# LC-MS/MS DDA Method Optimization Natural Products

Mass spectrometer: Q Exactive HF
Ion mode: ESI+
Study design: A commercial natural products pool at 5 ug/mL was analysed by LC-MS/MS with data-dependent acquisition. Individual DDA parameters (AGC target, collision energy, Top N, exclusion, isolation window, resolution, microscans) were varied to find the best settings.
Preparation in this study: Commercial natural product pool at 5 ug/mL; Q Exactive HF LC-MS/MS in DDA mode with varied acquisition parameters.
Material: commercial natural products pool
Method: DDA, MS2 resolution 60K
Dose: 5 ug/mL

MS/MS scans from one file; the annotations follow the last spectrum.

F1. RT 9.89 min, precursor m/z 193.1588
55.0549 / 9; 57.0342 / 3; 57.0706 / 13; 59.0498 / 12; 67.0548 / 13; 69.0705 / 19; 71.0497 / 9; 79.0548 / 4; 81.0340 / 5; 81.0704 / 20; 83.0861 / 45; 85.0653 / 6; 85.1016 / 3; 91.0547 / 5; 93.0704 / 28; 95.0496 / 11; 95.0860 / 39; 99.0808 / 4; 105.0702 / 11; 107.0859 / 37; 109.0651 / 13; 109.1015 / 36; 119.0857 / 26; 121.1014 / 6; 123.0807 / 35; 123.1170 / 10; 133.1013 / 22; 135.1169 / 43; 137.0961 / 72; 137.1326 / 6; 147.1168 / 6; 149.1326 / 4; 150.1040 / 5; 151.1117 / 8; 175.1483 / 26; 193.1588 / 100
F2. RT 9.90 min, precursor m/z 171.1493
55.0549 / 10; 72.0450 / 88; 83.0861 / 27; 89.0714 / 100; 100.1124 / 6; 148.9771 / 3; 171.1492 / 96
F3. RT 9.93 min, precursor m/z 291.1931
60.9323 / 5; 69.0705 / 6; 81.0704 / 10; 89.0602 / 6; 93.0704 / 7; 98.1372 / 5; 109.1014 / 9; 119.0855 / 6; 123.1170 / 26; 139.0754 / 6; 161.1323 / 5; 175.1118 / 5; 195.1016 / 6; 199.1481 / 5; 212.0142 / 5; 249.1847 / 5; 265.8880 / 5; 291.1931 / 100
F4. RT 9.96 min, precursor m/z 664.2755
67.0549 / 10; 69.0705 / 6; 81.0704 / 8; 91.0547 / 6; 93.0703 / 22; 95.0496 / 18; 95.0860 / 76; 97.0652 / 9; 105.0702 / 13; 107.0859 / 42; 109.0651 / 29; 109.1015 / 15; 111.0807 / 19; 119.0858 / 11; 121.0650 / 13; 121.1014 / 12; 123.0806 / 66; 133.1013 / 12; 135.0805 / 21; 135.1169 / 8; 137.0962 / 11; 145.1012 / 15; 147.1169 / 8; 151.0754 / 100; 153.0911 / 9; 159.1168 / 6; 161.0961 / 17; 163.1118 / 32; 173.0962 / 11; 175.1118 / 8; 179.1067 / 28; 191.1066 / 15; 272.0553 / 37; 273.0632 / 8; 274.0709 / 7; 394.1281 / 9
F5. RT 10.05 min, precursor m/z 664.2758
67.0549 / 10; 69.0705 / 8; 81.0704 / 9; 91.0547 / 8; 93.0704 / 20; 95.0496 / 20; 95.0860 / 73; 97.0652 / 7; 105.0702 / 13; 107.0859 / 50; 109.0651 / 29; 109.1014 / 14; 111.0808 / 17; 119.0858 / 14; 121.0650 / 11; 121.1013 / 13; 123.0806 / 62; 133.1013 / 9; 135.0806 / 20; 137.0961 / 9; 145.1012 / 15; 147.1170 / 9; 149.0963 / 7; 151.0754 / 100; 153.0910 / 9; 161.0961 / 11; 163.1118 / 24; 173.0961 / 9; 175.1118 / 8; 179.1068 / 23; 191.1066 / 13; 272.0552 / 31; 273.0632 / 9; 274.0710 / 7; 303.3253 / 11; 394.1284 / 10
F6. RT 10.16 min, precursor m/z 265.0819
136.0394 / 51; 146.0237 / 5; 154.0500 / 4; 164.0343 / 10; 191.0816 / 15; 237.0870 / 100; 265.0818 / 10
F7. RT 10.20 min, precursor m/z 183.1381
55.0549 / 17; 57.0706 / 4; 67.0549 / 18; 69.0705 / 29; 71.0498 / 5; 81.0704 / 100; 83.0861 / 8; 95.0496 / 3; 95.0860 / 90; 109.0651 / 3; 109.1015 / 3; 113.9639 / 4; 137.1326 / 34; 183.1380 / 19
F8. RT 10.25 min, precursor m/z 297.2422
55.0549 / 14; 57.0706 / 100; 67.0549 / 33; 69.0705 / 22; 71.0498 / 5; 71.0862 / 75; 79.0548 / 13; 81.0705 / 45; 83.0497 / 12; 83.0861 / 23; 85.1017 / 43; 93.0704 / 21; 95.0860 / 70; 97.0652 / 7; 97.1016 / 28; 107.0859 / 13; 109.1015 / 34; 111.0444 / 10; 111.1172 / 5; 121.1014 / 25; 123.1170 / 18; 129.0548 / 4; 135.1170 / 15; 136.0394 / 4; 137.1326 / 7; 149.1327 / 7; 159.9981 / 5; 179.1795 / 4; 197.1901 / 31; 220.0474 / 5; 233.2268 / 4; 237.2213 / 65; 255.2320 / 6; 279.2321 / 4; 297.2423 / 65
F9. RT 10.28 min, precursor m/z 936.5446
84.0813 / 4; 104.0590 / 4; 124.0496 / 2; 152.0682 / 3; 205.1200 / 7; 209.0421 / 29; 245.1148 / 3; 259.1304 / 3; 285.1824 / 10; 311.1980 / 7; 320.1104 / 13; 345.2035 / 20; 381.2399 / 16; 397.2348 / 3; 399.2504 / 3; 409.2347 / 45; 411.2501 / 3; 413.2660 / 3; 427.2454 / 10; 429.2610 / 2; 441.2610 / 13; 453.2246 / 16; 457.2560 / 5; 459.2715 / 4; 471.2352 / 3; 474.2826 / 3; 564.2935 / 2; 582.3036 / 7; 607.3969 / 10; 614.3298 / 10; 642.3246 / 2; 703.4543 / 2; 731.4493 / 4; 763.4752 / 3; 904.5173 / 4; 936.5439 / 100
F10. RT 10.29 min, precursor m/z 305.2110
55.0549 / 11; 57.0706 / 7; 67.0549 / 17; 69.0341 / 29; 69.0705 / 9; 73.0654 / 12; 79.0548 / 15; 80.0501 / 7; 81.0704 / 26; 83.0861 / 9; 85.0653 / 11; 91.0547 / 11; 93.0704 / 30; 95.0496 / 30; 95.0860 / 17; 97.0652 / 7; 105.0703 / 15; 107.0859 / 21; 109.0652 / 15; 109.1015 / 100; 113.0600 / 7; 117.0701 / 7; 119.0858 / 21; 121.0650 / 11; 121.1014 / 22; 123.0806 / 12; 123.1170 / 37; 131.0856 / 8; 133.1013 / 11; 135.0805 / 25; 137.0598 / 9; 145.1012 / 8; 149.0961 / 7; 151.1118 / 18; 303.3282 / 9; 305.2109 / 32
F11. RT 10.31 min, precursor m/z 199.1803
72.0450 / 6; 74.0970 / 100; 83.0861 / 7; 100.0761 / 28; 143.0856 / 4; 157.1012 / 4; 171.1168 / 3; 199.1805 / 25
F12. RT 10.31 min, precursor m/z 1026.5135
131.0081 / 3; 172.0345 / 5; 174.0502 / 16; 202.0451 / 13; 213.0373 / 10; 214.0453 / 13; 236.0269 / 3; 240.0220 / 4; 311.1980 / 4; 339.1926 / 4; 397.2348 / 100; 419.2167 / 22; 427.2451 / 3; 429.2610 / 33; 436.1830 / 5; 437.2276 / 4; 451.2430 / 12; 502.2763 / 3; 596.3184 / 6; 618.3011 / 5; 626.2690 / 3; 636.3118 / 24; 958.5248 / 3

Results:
F1 (193.1588): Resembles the [M+H]+ spectrum of Nootkatone (C=C(C)C1CCC2=CC(=O)CC(C)C2(C)C1, m/z 219.1743); the precursor differs by -C2H2. 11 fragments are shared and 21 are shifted. That gives C13H20O ([M+H]+). Probably C2H2 fewer; the site is not known. Treat the relationship as a lead only.
F2 (171.1493): C9H19N2O+; most likely C9H18N2O as [M+H]+. No structure assigned.
Candidates for C9H18N2O [M+H]+, with the chance of each: 3-Cyclohexyl-1,1-dimethylurea, CN(C)C(=O)NC1CCCCC1 0.15 | something else 0.85
F3 (291.1931): Composition C16H28NaO3+; not identified further. Another ion of the same compound would help confirm this.
F4 (664.2755): Composition C36H42NO11+; not identified further.
F5 (664.2758): Composition C36H42NO11+; not identified further.
F6 (265.0819): Composition C12H13N2O5+; not identified further.
F7 (183.1381): Composition C11H19O2+; not identified further.
F8 (297.2422): Composition C18H33O3+; not identified further.
F9 (936.5446): Composition C51H79NNaO13+; not identified further.
F10 (305.2110): Level 3: related to the [M+H]+ ion of 5-(1,2,4a,5-tetramethyl-7-oxo-3,4,8,8a-tetrahydro-2H-naphthalen-1-yl)-3-methylpentanoic acid, CC1=CC(=O)CC2C1(C)CCC(C)C2(C)CCC(C)CC(=O)O, with -CH4 (-16.0313 Da). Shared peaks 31, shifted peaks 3. Formula C19H28O3, [M+H]+. The link is tentative.
F11 (199.1803): C11H23N2O+; most likely C11H22N2O as [M+H]+. No structure assigned.
Candidates for C11H22N2O [M+H]+, with the chance of each: 3-cyclohexyl-1,1-diethylurea, CCN(CC)C(=O)NC1CCCCC1 0.20 | something else 0.80
F12 (1026.5135): Unassigned.
